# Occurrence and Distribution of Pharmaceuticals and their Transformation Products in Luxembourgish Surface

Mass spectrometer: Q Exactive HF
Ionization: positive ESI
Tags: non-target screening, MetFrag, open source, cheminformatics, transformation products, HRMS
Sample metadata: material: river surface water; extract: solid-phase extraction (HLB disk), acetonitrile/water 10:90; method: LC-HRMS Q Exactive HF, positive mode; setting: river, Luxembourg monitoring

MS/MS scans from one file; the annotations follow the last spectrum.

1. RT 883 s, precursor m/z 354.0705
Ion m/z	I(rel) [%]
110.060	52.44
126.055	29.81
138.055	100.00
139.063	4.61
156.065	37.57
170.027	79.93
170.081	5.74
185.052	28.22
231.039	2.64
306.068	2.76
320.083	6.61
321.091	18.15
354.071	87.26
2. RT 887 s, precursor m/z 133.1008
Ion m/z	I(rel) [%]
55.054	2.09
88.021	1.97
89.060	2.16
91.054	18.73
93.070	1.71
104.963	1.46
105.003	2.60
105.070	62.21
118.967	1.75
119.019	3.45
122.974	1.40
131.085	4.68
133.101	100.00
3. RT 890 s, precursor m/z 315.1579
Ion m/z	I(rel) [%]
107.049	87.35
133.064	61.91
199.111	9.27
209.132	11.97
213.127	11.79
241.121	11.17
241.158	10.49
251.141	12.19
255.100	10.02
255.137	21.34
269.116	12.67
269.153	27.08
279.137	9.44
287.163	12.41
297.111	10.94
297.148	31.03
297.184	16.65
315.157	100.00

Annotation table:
1 (354.0705): [M+H]+ of 4'-O-Demethyl pantoprazole sulfide (C15H13F2N3O3S); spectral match. COc1c(CSc2nc3ccc(OC(F)F)cc3[nH]2)[nH]ccc1=O.
Fragment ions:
110.060: C6H8NO+
126.055: C6H8NO2+ (*c1[nH]ccc(=O)c1OC)
138.055: C7H8NO2+ (*Cc1[nH]ccc(=O)c1OC)
170.027: C7H8NO2S+ (*SCc1[nH]ccc(=O)c1OC)
185.052: C8H7F2N2O+ (*c1nc2ccc(OC(F)F)cc2[nH]1)
306.068: C14H10F2N3O3+ (CH4S lost)
320.083: C15H12F2N3O3+ (H2S lost)
321.091: C15H13F2N3O3+•
354.071: C15H14F2N3O3S+ (precursor)
2 (133.1008): Composition C10H13+; not identified further. Estimated probability 1.00.
Fragment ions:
91.054: C7H7+ (C3H6 lost)
105.070: C8H9+ (C2H4 lost)
133.101: C10H13+ (precursor)
3 (315.1579): Composition C19H23O4+; not identified further.
Fragment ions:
107.049: C7H7O+
133.064: C9H9O+
199.111: C14H15O+
209.132: C16H17+
213.127: C15H17O+
241.121: C16H17O2+ (C3H6O2 lost)
241.158: C17H21O+ (C2H2O3 lost)
251.141: C18H19O+ (CH2O2 + H2O lost)
255.137: C17H19O2+ (C2H4O2 lost)
269.116: C17H17O3+ (C2H6O lost)
269.153: C18H21O2+ (CH2O2 lost)
279.137: C19H19O2+ (2 H2O lost)
287.163: C18H23O3+ (CO lost)
297.148: C19H21O3+ (H2O lost)
315.157: C19H23O4+ (precursor)
